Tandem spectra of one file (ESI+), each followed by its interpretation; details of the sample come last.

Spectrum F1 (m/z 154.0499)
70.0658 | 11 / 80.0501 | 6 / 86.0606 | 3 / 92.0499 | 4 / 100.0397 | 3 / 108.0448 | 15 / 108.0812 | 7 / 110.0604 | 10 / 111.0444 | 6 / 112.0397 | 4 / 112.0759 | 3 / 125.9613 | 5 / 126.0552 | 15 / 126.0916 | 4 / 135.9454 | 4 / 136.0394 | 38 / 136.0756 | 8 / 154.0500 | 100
C7H8NO3+; most likely C7H7NO3 as [M+H]+. No structure assigned. (p = 0.92). Elutes at 409 s.
Possible structures for C7H7NO3 [M+H]+ (probability): 5-Aminosalicylic acid, Nc1ccc(O)c(C(=O)O)c1 (23%); 2-Amino-5-hydroxybenzoic acid, Nc1ccc(O)cc1C(=O)O (9%); 3-Hydroxyanthranilic acid, Nc1c(O)cccc1C(=O)O (5%); not listed (63%)

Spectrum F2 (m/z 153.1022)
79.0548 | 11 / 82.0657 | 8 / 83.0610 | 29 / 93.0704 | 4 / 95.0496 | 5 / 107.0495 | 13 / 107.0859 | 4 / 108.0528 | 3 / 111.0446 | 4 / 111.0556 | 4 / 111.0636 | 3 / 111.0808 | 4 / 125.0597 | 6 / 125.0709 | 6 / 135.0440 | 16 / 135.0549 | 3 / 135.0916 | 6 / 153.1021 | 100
Ion formula C8H13N2O+; adduct and structure open. (p = 0.97). Elutes at 410 s.

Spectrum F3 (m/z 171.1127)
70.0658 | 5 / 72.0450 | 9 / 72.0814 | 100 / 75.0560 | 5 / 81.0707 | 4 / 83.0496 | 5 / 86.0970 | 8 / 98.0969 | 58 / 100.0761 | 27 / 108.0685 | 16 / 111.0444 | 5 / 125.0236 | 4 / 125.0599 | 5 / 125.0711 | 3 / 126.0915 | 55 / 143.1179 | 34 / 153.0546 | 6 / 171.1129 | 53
Ion formula C8H15N2O2+; adduct and structure open. (p = 1.00). Elutes at 406 s.

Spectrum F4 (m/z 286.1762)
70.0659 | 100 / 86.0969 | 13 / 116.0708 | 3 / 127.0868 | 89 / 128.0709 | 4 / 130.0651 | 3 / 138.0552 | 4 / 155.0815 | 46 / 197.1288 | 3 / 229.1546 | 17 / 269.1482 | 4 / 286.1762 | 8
C13H24N3O4+; most likely C13H23N3O4 as [M+H]+. No structure assigned. (p = 0.98). Elutes at 413 s.
Possible structures for C13H23N3O4 [M+H]+ (probability): Gly-Pro-Ile, CCC(C)C(NC(=O)C1CCCN1C(=O)CN)C(=O)O (16%); Gly-Pro-Leu, CC(C)CC(NC(=O)C1CCCN1C(=O)CN)C(=O)O (10%); not listed (74%)

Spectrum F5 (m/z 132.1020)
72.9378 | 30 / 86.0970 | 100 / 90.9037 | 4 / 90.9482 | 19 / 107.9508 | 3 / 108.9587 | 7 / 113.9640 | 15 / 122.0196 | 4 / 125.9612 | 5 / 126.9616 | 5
C6H14NO2+; most likely C6H13NO2 as [M+H]+. No structure assigned. Likely class: Carboxylic acids and derivatives. (p = 0.99). Elutes at 413 s.
Possible structures for C6H13NO2 [M+H]+ (probability): Leucine, CC(C)CC(N)C(=O)O (34%); Isoleucine, CCC(C)C(N)C(=O)O (6%); not listed (60%)

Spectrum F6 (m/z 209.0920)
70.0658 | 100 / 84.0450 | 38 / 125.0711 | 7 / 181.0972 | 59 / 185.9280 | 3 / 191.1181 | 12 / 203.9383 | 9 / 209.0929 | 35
Ion formula C10H13N2O3+; adduct and structure open. (p = 1.00). Elutes at 417 s.
Possible structures (probability): 1,7-diazatricyclo[7.3.0.03,7]dodecane-2,6,8-trione, O=C1C2CCC(=O)N2C(=O)C2CCCN12 as [M+H]+ (21%); Cyclo(Pro-Glu), O=C(O)CCC1NC(=O)C2CCCN2C1=O as [M+H-H2O]+ (10%); PyroGlu-Pro, O=C1CCC(C(=O)N2CCCC2C(=O)O)N1 as [M+H-H2O]+ (6%); not listed (63%)

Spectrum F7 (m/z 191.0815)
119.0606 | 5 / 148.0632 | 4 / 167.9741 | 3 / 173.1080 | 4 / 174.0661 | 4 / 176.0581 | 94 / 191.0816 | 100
C10H11N2O2+; most likely C10H10N2O2 as [M+H]+. No structure assigned. (p = 0.94). Elutes at 403 s.

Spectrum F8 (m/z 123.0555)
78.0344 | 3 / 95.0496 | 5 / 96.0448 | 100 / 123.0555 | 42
Ion formula C6H7N2O+; adduct and structure open. (p = 1.00). Elutes at 417 s.

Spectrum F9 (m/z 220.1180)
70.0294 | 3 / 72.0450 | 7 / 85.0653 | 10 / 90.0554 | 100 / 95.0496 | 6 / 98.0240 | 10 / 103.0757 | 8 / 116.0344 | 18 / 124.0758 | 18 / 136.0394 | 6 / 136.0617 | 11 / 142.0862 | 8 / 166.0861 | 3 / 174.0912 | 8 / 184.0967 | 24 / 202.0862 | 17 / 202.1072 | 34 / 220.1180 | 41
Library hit: pantothenic acid; C9H17NO5; [M+H]+; C(=O)(NCCC(=O)O)C(O)C(C)(C)CO. Elutes at 406 s.

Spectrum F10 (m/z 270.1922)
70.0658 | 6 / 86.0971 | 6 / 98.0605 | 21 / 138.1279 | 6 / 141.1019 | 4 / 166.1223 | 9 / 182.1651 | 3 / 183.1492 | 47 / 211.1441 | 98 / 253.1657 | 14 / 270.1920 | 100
C12H24N5O2+; most likely C12H23N5O2 as [M+H]+. No structure assigned. (p = 0.99). Elutes at 404 s.
Possible structures for C12H23N5O2 [M+H]+ (probability): cyclo(L-Leu-Arg), CC(C)CC1NC(=O)C(CCCNC(=N)N)NC1=O (44%); CCC(C)C1NC(=O)C(CCCNC(=N)N)NC1=O (in silico) (7%); not listed (49%)

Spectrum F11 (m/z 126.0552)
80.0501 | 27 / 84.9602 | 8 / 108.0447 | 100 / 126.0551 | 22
Ion formula C6H8NO2+; adduct and structure open. (p = 1.00). Elutes at 416 s.

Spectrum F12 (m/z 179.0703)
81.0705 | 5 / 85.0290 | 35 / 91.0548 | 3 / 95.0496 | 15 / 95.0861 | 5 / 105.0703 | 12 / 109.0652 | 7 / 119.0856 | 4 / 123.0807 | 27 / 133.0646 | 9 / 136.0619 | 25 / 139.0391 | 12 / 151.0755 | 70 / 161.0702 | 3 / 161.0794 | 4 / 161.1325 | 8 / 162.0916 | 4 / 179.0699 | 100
Ion formula C10H11O3+; adduct and structure open. (p = 1.00). Elutes at 412 s.

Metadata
Organism: Streptomyces sp. 11-1-2
Acquired on: Q Exactive
Run details: material: agar culture ethyl acetate extract; strain: 11-1-2; genotype: wild type; medium: modified maltose-yeast extract-malt extract agar; time: 14 days
Data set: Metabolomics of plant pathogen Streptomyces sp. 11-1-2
Keywords: Streptomyces, Phytotoxin, Plant pathogen, metabolomics
